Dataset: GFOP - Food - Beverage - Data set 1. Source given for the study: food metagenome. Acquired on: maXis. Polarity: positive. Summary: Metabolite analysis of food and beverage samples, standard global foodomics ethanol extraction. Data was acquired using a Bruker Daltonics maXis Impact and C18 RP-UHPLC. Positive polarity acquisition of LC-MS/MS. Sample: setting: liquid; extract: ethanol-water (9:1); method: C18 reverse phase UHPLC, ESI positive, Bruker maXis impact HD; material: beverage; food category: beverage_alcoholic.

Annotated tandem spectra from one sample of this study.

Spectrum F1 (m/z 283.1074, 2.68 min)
96.0462 | 6; 117.0677 | 5; 118.0640 | 42 [C8H8N+ (C8H7NO3 lost)]; 131.0019 | 4; 142.0642 | 10 [C10H8N+ (C6H7NO3 lost)]; 143.0713 | 12
144.0811 | 31 [C10H10N+ (C6H5NO3 lost)]; 145.0844 | 5; 146.0589 | 100 [C9H8NO+ (C7H7NO2 lost)]; 147.0658 | 9; 149.0130 | 4; 170.0590 | 14 [C11H8NO+ (C5H7NO2 lost)]
188.0703 | 34 [C11H10NO2+ (C5H5NO lost)]; 189.0715 | 6; 195.0896 | 14
Assignment: Ion formula C16H15N2O3+; adduct and structure open.

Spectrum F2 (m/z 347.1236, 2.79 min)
193.0756 | 29 [C13H9N2+ (C4H10O6 lost)]; 195.0549 | 13 [C12H7N2O+ (C5H12O5 lost)]; 195.0919 | 29 [C13H11N2+ (C4H8O6 lost)]; 206.0825 | 19 [C11H12NO3+ (C6H7NO3 lost)]; 211.0857 | 82 [C13H11N2O+ (C4H8O5 lost)]; 213.0667 | 22 [C12H9N2O2+ (C5H10O4 lost)]
221.0711 | 24 [C14H9N2O+ (C3H10O5 lost)]; 222.0787 | 30 [C14H10N2O+•]; 223.0874 | 24 [C14H11N2O+ (C3H8O5 lost)]; 237.1041 | 15; 239.0804 | 27 [C14H11N2O2+ (C3H8O4 lost)]; 240.0886 | 13 [C14H12N2O2+•]
247.0847 | 20 [C16H11N2O+ (CH8O5 lost)]; 265.0966 | 32 [C16H13N2O2+ (CH6O4 lost)]; 283.1061 | 58 [C16H15N2O3+ (CH2O2 + H2O lost)]; 293.0908 | 30 [C17H13N2O3+ (3 H2O lost)]; 301.1180 | 61 [C16H17N2O4+ (CH2O2 lost)]; 311.1014 | 100 [C17H15N2O4+ (2 H2O lost)]
312.1049 | 13; 329.1137 | 76 [C17H17N2O5+ (H2O lost)]; 330.1147 | 13; 347.1225 | 22 [precursor]
Assignment: Ion C17H19N2O6+, likely [M+H]+ of C17H18N2O6; structure open.
Chance of each structure for C17H18N2O6 [M+H]+: O=C(O)c1cc2c([nH]c3ccccc32)c(C(O)CC(O)C(O)CO)n1 (in silico) (14%); something else (86%)

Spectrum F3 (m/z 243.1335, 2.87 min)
84.0452 | 100 [C4H6NO+ (C7H13NO3 lost)]; 85.0476 | 4; 86.0973 | 45 [C5H12N+ (C6H7NO4 lost)]; 132.1008 | 15 [C6H14NO2+ (C5H5NO2 lost)]; 152.1064 | 4; 197.1251 | 5
Assignment: Ion formula C11H19N2O4+; adduct and structure open. Likely class: Carboxylic acids and derivatives.

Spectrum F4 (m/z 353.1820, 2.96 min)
119.0487 | 13 [C8H7O+]; 147.0423 | 25 [C7H5N3O+•]; 147.1238 | 9 [C5H15N4O+]; 175.0386 | 61 [C10H7O3+ (C6H18N4O2 lost)]; 176.0423 | 9; 179.0708 | 5 [C10H11O3+ (C6H14N4O2 lost)]
207.0641 | 100 [C11H11O4+ (C5H14N4O lost)]; 208.0664 | 10; 276.1256 | 4; 335.1697 | 4 [C16H23N4O4+ (H2O lost)]; 353.1813 | 12 [precursor]
Assignment: Ion C16H25N4O5+, likely [M+H]+ of C16H24N4O5; structure open. Likely class: Cinnamic acids and derivatives.
Chance of each structure for C16H24N4O5 [M+H]+: COc1cc(C=CC(=O)NCCC(O)CN=C(N)N)cc(OC)c1O (in silico) (15%); COc1cc(C=CC(=O)NCC(O)CCN=C(N)N)cc(OC)c1O (in silico) (3%); something else (82%)

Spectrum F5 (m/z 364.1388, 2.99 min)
111.0431 | 4; 120.0447 | 10 [C7H6NO+]; 122.0598 | 3; 141.0540 | 5 [C7H9O3+]; 205.0503 | 13 [C11H9O4+ (C7H13NO3 lost)]; 206.0812 | 39 [C11H12NO3+ (C7H10O4 lost)]
207.0851 | 4; 224.0911 | 100 [C11H14NO4+ (C7H8O3 lost)]; 225.0940 | 11
Assignment: Tentative composition C18H22NO7+.

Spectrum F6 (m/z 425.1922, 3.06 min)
114.0551 | 4; 116.0706 | 15 [C5H10NO2+]; 120.0798 | 15 [C8H10N+]; 132.0779 | 7; 144.0812 | 6 [C10H10N+]; 162.0904 | 6 [C10H12NO+]
198.0917 | 16 [C13H12NO+]; 202.0851 | 5 [C12H12NO2+]; 210.0913 | 4 [C14H12NO+]; 228.1022 | 7 [C14H14NO2+ (C6H15NO6 lost)]; 242.1043 | 4; 246.1120 | 12 [C14H16NO3+ (C6H13NO5 lost)]
247.1204 | 6; 263.1380 | 8 [C14H19N2O3+ (C6H10O5 lost)]; 264.1223 | 100 [C14H18NO4+ (C6H11NO4 lost)]; 265.1249 | 16; 282.1335 | 5 [C14H20NO5+ (C6H9NO3 lost)]; 341.1501 | 47 [C19H21N2O4+ (CH8O4 lost)]
342.1527 | 7; 389.1720 | 45 [C20H25N2O6+ (2 H2O lost)]; 390.1727 | 8; 407.1830 | 9 [C20H27N2O7+ (H2O lost)]
Assignment: Ion C20H29N2O8+, likely [M+H]+ of C20H28N2O8; structure open. Likely class: Carboxylic acids and derivatives.
Chance of each structure for C20H28N2O8 [M+H]+: O=C(CNC(Cc1ccccc1)C(=O)N1CCCC1C(=O)O)C(O)C(O)C(O)CO (in silico) (19%); O=C(O)C1CCCN1C(=O)C(Cc1ccccc1)NCC1(O)OC(CO)C(O)C1O (in silico) (4%); something else (77%)

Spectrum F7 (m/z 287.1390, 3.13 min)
181.0753 | 5 [C12H9N2+ (C4H10O3 lost)]; 182.0838 | 27 [C12H10N2+•]; 183.0895 | 8; 193.0751 | 12 [C13H9N2+ (C3H10O3 lost)]; 195.0914 | 9 [C13H11N2+ (C3H8O3 lost)]; 197.0708 | 5 [C12H9N2O+ (C4H10O2 lost)]
206.0830 | 16 [C14H10N2+•]; 207.0906 | 16 [C14H11N2+ (C2H8O3 lost)]; 208.0987 | 39 [C14H12N2+•]; 209.1066 | 47 [C14H13N2+ (C2H6O3 lost)]; 210.1111 | 6; 219.0903 | 7 [C15H11N2+ (CH8O3 lost)]
220.0976 | 5 [C12H14NO3+ (C4H5N lost)]; 221.1074 | 8 [C15H13N2+ (CH6O3 lost)]; 223.1229 | 9 [C15H15N2+ (CH2O2 + H2O lost)]; 233.1067 | 20 [C16H13N2+ (3 H2O lost)]; 251.1177 | 31 [C16H15N2O+ (2 H2O lost)]; 252.1214 | 7
269.1278 | 100 [C16H17N2O2+ (H2O lost)]; 270.1311 | 14; 287.1390 | 6 [precursor]
Assignment: Ion C16H19N2O3+, likely [M+H]+ of C16H18N2O3; structure open. Likely class: Harmala alkaloids.
Chance of each structure for C16H18N2O3 [M+H]+: 5-(9H-pyrido[3,4-b]indol-1-yl)pentane-1,2,5-triol, OCC(O)CCC(O)c1nccc2c1[nH]c1ccccc12 (in silico) (7%); CC(C(O)CO)C(O)c1nccc2c1[nH]c1ccccc12 (in silico) (5%); OCC(O)C(O)CCc1nccc2c1[nH]c1ccccc12 (in silico) (3%); something else (85%)

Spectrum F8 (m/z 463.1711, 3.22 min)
211.0842 | 5; 223.0901 | 5; 235.0865 | 100 [C15H11N2O+]; 236.0875 | 17; 239.0796 | 4 [C14H11N2O2+]; 265.0973 | 30 [C16H13N2O2+ (C6H14O7 lost)]
266.0992 | 7; 283.1080 | 31 [C16H15N2O3+ (C6H12O6 lost)]; 284.1121 | 6; 285.1224 | 7 [C16H17N2O3+ (C6H10O6 lost)]; 293.0806 | 7; 295.0961 | 9 [C18H15O4+ (C4H12N2O5 lost)]
301.1169 | 8 [C16H17N2O4+ (C6H10O5 lost)]; 303.1635 | 4; 321.0759 | 8 [C19H13O5+ (C3H14N2O4 lost)]; 325.1060 | 7 [C19H17O5+ (C3H10N2O4 lost)]; 351.0874 | 7 [C20H15O6+ (C2H12N2O3 lost)]; 379.1805 | 12
379.6800 | 7; 445.1602 | 20 [C22H25N2O8+ (H2O lost)]; 446.1674 | 7; 461.2129 | 6
Assignment: Ion C22H27N2O9+, likely [M+H]+ of C22H26N2O9; structure open.

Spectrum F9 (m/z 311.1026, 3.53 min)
136.0748 | 13 [C8H10NO+ (C9H5NO3 lost)]; 185.0703 | 7 [C11H9N2O+ (C6H6O3 lost)]; 211.0864 | 28 [C13H11N2O+ (C4H4O3 lost)]; 219.0903 | 9 [C15H11N2+ (C2H4O4 lost)]; 221.1062 | 8 [C15H13N2+ (C2H2O4 lost)]; 231.0913 | 26 [C16H11N2+ (CH4O4 lost)]
232.0987 | 9 [C16H12N2+•]; 237.1002 | 6; 239.0793 | 23; 247.0865 | 36 [C16H11N2O+ (CH2O2 + H2O lost)]; 248.0910 | 12; 249.1019 | 60 [C16H13N2O+ (CH2O3 lost)]
250.1060 | 9; 251.0785 | 7; 265.0963 | 39 [C16H13N2O2+ (CH2O2 lost)]; 266.0995 | 9; 267.1136 | 14 [C16H15N2O2+ (CO2 lost)]; 275.0807 | 62 [C17H11N2O2+ (2 H2O lost)]
276.0847 | 13; 283.1088 | 27 [C16H15N2O3+ (CO lost)]; 293.0913 | 13 [C17H13N2O3+ (H2O lost)]; 311.1027 | 100 [precursor]
Assignment: Ion C17H15N2O4+, likely [M+H]+ of C17H14N2O4; structure open.

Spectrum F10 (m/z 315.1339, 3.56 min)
144.0787 | 4; 146.0608 | 8 [C9H8NO+ (C8H11NO3 lost)]; 167.0622 | 9; 169.0764 | 4; 185.0709 | 27 [C11H9N2O+ (C6H10O3 lost)]; 188.0684 | 7
193.0744 | 5; 211.0860 | 100 [C13H11N2O+ (C4H8O3 lost)]; 212.0882 | 17; 213.0641 | 9; 222.0763 | 6 [C11H12NO4+ (C6H7N lost)]; 223.0812 | 4
235.0860 | 12 [C15H11N2O+ (C2H8O3 lost)]; 239.0806 | 72 [C14H11N2O2+ (C3H8O2 lost)]; 240.0832 | 8; 247.0853 | 8 [C16H11N2O+ (CH8O3 lost)]; 265.0979 | 10 [C16H13N2O2+ (CH6O2 lost)]; 283.1068 | 83 [C16H15N2O3+ (CH4O lost)]
284.1110 | 14
Assignment: Ion C17H19N2O4+, likely [M+H]+ of C17H18N2O4; structure open. Likely class: Harmala alkaloids.
Chance of each structure for C17H18N2O4 [M+H]+: COC(CC(=O)c1nccc2c1[nH]c1ccccc12)C(O)CO (in silico) (13%); something else (87%)

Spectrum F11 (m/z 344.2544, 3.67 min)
69.0719 | 6; 72.0826 | 13; 86.0972 | 100 [C5H12N+]; 87.1014 | 6; 120.0812 | 12 [C8H10N+]; 132.0804 | 10 [C9H10N+]
132.1011 | 13 [C6H14NO2+]; 183.1085 | 5; 185.1644 | 64 [C10H21N2O+ (C7H13NO3 lost)]; 186.1637 | 6; 213.0659 | 5; 213.1593 | 15 [C11H21N2O2+ (C6H13NO2 lost)]
231.1699 | 28 [C11H23N2O3+ (C6H11NO lost)]; 232.1743 | 6; 255.0747 | 5; 281.0948 | 5; 291.0698 | 8; 293.0789 | 7
295.1003 | 5; 299.1052 | 12; 309.0891 | 6; 327.0952 | 7
Assignment: Ion C17H34N3O4+, likely [M+H]+ of C17H33N3O4; structure open.

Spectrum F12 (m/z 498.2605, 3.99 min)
145.0280 | 26 [C9H5O2+]; 146.1642 | 4; 157.1055 | 7; 177.0539 | 100 [C10H9O3+]; 178.0574 | 9; 234.1130 | 34 [C13H16NO3+]
235.1138 | 5; 248.1282 | 12 [C14H18NO3+]; 305.1866 | 9 [C17H25N2O3+ (C10H11NO3 lost)]; 322.2121 | 36 [C17H28N3O3+ (C10H8O3 lost)]; 323.2165 | 7; 325.1103 | 6
481.2343 | 16 [C27H33N2O6+ (NH3 lost)]; 482.2368 | 4; 498.2609 | 20 [precursor]
Assignment: Ion formula C27H36N3O6+; adduct and structure open. Likely class: Phenols.

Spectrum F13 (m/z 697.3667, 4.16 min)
141.1011 | 7; 145.0524 | 5; 169.0961 | 23 [C8H13N2O2+]; 200.1373 | 5; 226.1211 | 8; 240.0992 | 5
245.1124 | 8 [C10H17N2O5+]; 283.0794 | 4; 283.1400 | 100; 284.1400 | 25 [C16H18N3O2+]; 302.1507 | 59 [C16H20N3O3+]; 303.1529 | 18
308.1600 | 4; 327.1822 | 5; 354.1775 | 7 [C15H24N5O5+]; 368.2275 | 32; 369.2378 | 8; 379.2064 | 5
396.2260 | 39; 397.2261 | 17 [C27H29N2O+]; 493.2751 | 6; 697.3632 | 23 [precursor]
Assignment: Ion C34H49N8O8+, likely [M+H]+ of C34H48N8O8; structure open. Likely class: Polypeptides.
Chance of each structure for C34H48N8O8 [M+H]+: CCC(C)C(NC(=O)C(CC(N)=O)NC(=O)C(C)NC(=O)C1CCCN1)C(=O)N1CCCC1C(=O)NC(Cc1c[nH]c2ccccc12)C(=O)O (in silico) (17%); something else (83%)

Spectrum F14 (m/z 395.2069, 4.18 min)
135.0802 | 52 [C9H11O+]; 175.0747 | 16 [C11H11O2+]; 177.1263 | 20 [C12H17O+]; 187.0746 | 18 [C12H11O2+]; 187.1115 | 20 [C13H15O+]; 191.0679 | 16
205.0854 | 22 [C12H13O3+ (C9H18O4 lost)]; 229.1212 | 20 [C15H17O2+ (C6H14O5 lost)]; 247.1314 | 17 [C15H19O3+ (C6H12O4 lost)]; 257.1147 | 23; 261.1466 | 20 [C16H21O3+ (C5H10O4 lost)]; 263.0906 | 14 [C14H15O5+ (C7H16O2 lost)]
265.0872 | 36; 271.1337 | 20; 275.1259 | 50 [C16H19O4+ (C5H12O3 lost)]; 289.1436 | 86 [C17H21O4+ (C4H10O3 lost)]; 290.1440 | 13; 313.1811 | 19 [C20H25O3+ (CH6O4 lost)]
331.1898 | 100 [C20H27O4+ (CH2O2 + H2O lost)]; 332.1940 | 16; 359.1895 | 13; 395.2047 | 14 [precursor]
Assignment: Ion C21H31O7+, likely [M+H]+ of C21H30O7; structure open.

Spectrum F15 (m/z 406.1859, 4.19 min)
111.0439 | 5 [C6H7O2+]; 120.0453 | 19 [C7H6NO+]; 149.0618 | 4; 183.0994 | 4; 205.0494 | 37 [C11H9O4+]; 206.0812 | 86 [C11H12NO3+]
207.0841 | 10; 208.1301 | 4; 224.0917 | 100 [C11H14NO4+ (C10H14O3 lost)]; 225.0953 | 9; 406.1873 | 8 [precursor]
Assignment: Ion formula C21H28NO7+; adduct and structure open.

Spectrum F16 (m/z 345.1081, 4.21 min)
183.0533 | 13 [C8H9NO4+•]; 185.0706 | 8 [C11H9N2O+ (C6H8O5 lost)]; 195.0560 | 13 [C12H7N2O+ (C5H10O5 lost)]; 213.0673 | 7; 221.0748 | 7; 222.0755 | 7 [C11H12NO4+ (C6H5NO2 lost)]
227.0817 | 14 [C13H11N2O2+ (C4H6O4 lost)]; 229.0579 | 11 [C9H11NO6+•]; 233.0730 | 7; 235.0863 | 16 [C15H11N2O+ (C2H6O5 lost)]; 237.0640 | 8 [C14H9N2O2+ (C3H8O4 lost)]; 238.0737 | 7
251.0802 | 21 [C15H11N2O2+ (C2H6O4 lost)]; 263.0819 | 16 [C16H11N2O2+ (CH6O4 lost)]; 281.0922 | 42 [C16H13N2O3+ (CH2O2 + H2O lost)]; 282.0923 | 8; 291.0765 | 26 [C17H11N2O3+ (3 H2O lost)]; 299.1016 | 43 [C16H15N2O4+ (CH2O2 lost)]
300.1070 | 9; 309.0872 | 100 [C17H13N2O4+ (2 H2O lost)]; 310.0915 | 15; 327.0963 | 66 [C17H15N2O5+ (H2O lost)]
Assignment: Ion C17H17N2O6+, likely [M+H]+ of C17H16N2O6; structure open. Likely class: Harmala alkaloids.

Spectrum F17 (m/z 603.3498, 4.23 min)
70.0669 | 5; 72.0817 | 4 [C4H10N+]; 117.1013 | 13 [C5H13N2O+]; 194.0824 | 4; 200.1386 | 7 [C9H18N3O2+]; 211.1068 | 15 [C10H15N2O3+]
228.1339 | 100 [C10H18N3O3+]; 229.1373 | 11; 263.1380 | 90 [C14H19N2O3+]; 264.1420 | 15; 341.2188 | 11 [C16H29N4O4+]; 342.2218 | 3
376.2251 | 11
Assignment: Ion C30H47N6O7+, likely [M+H]+ of C30H46N6O7; structure open. Likely class: Polypeptides.

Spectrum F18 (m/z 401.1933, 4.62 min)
167.0683 | 6 [C7H12NaO3+]; 339.1925 | 6 [C20H28NaO3+ (CH2O3 lost)]; 357.2057 | 9 [C20H30NaO4+ (CO2 lost)]; 365.1716 | 9; 383.1831 | 78 [C21H28NaO5+ (H2O lost)]; 384.1878 | 21
401.1929 | 100 [precursor]
Assignment: Ion C21H30NaO6+, likely [M+Na]+ of C21H30O6; structure open.

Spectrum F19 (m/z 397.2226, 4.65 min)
161.0581 | 12; 179.0727 | 12; 203.0696 | 87 [C12H11O3+ (C9H22O4 lost)]; 204.0724 | 13; 217.1216 | 17 [C14H17O2+ (C7H16O5 lost)]; 231.1379 | 13 [C15H19O2+ (C6H14O5 lost)]
237.1470 | 27 [C14H21O3+ (C7H12O4 lost)]; 241.1234 | 22; 259.1326 | 75; 260.1332 | 14; 263.0818 | 41; 269.1917 | 12 [C19H25O+ (C2H8O6 lost)]
277.1444 | 37 [C16H21O4+ (C5H12O3 lost)]; 278.1457 | 13; 285.1472 | 14 [C18H21O3+ (C3H12O4 lost)]; 287.1290 | 27; 315.1965 | 23 [C20H27O3+ (CH6O4 lost)]; 325.1803 | 27 [C21H25O3+ (H8O4 lost)]
343.1884 | 100 [C21H27O4+ (3 H2O lost)]; 344.1933 | 33; 361.1981 | 29; 379.2128 | 13 [C21H31O6+ (H2O lost)]
Assignment: Ion C21H33O7+, likely [M+H]+ of C21H32O7; structure open.

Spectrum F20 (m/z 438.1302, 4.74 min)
107.0850 | 7 [C8H11+]; 124.0401 | 4 [C6H6NO2+]; 147.1154 | 8; 151.1075 | 5; 159.1153 | 4; 163.1141 | 4
263.0807 | 100 [C16H11N2O2+ (C6H9NO5 lost)]; 264.0860 | 27; 277.2160 | 28; 278.2166 | 4; 281.0932 | 45 [C16H13N2O3+ (C6H7NO4 lost)]; 282.0946 | 8
291.0740 | 10 [C14H13NO6+•]; 309.0876 | 23 [C17H13N2O4+ (C5H7NO3 lost)]; 310.0918 | 8; 323.1164 | 4; 438.1326 | 7 [precursor]
Assignment: Ion C22H20N3O7+, likely [M+H]+ of C22H19N3O7; structure open. Likely class: Carboxylic acids and derivatives.
Chance of each structure for C22H19N3O7 [M+H]+: O=C(O)CCC(NC(=O)c1cc2c([nH]c3ccccc32)c(-c2ccc(CO)o2)n1)C(=O)O (in silico) (21%); something else (79%)

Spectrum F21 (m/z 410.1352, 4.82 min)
136.0615 | 12; 206.0830 | 6; 207.0905 | 3; 235.0825 | 3; 263.0809 | 100 [C16H11N2O2+ (C5H9NO4 lost)]; 264.0839 | 16
281.0912 | 20 [C16H13N2O3+ (C5H7NO3 lost)]; 282.0981 | 4; 291.0732 | 6; 309.0890 | 18 [C20H11N3O+•]; 310.0886 | 5; 392.1224 | 3
410.1404 | 4
Assignment: Ion C21H20N3O6+, likely [M+H]+ of C21H19N3O6; structure open.
Chance of each structure for C21H19N3O6 [M+H]+: CC(O)C(NC(=O)c1cc2c([nH]c3ccccc32)c(-c2ccc(CO)o2)n1)C(=O)O (in silico) (16%); something else (84%)

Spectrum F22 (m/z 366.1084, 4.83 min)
206.0818 | 11 [C11H12NO3+ (C8H4N2O2 lost)]; 207.0896 | 7; 235.0861 | 7 [C15H11N2O+ (C4H5NO4 lost)]; 263.0820 | 100 [C16H11N2O2+ (C3H5NO3 lost)]; 264.0854 | 19; 281.0929 | 26 [C16H13N2O3+ (C3H3NO2 lost)]
282.0946 | 4; 291.0771 | 3; 309.0881 | 10 [C17H13N2O4+ (C2H3NO lost)]
Assignment: Ion C19H16N3O5+, likely [M+H]+ of C19H15N3O5; structure open.
Chance of each structure for C19H15N3O5 [M+H]+: O=C(O)CNC(=O)c1cc2c([nH]c3ccccc32)c(-c2ccc(CO)o2)n1 (in silico) (18%); something else (82%)

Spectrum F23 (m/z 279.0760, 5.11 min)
205.0758 | 100 [C14H9N2+ (C2H2O3 lost)]; 206.0786 | 15; 233.0707 | 57 [C15H9N2O+ (CH2O2 lost)]; 234.0742 | 8; 251.0811 | 20 [C15H11N2O2+ (CO lost)]
Assignment: Ion C16H11N2O3+, likely [M+H]+ of C16H10N2O3; structure open.
Chance of each structure for C16H10N2O3 [M+H]+: 1-(furan-3-yl)-9H-pyrido[3,4-b]indole-3-carboxylic acid, O=C(O)c1cc2c([nH]c3ccccc32)c(-c2ccoc2)n1 (17%); Dehydroxymethylflazine, O=C(O)c1cc2c([nH]c3ccccc32)c(-c2ccco2)n1 (15%); something else (68%)

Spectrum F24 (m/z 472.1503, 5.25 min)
235.0877 | 4; 263.0805 | 100 [C16H11N2O2+]; 264.0839 | 19; 281.0926 | 30 [C16H13N2O3+ (C10H9NO3 lost)]; 282.0938 | 6; 291.0769 | 9 [C17H11N2O3+ (C9H11NO3 lost)]
292.0816 | 5 [C14H14NO6+ (C12H8N2 lost)]; 309.0874 | 33 [C17H13N2O4+ (C9H9NO2 lost)]; 310.0928 | 8; 426.1439 | 4; 472.1476 | 10 [precursor]
Assignment: Ion C26H22N3O6+, likely [M+H]+ of C26H21N3O6; structure open.
Chance of each structure for C26H21N3O6 [M+H]+: O=C(NC(Cc1ccc(O)cc1)C(=O)O)c1cc2c([nH]c3ccccc32)c(-c2ccc(CO)o2)n1 (in silico) (21%); something else (79%)

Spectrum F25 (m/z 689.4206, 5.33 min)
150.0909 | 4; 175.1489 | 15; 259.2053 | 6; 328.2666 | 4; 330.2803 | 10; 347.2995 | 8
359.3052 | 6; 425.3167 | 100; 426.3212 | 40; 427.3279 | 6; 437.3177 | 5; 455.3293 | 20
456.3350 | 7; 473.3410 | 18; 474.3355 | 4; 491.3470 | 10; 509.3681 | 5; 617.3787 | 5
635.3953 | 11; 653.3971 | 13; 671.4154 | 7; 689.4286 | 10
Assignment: Unassigned.
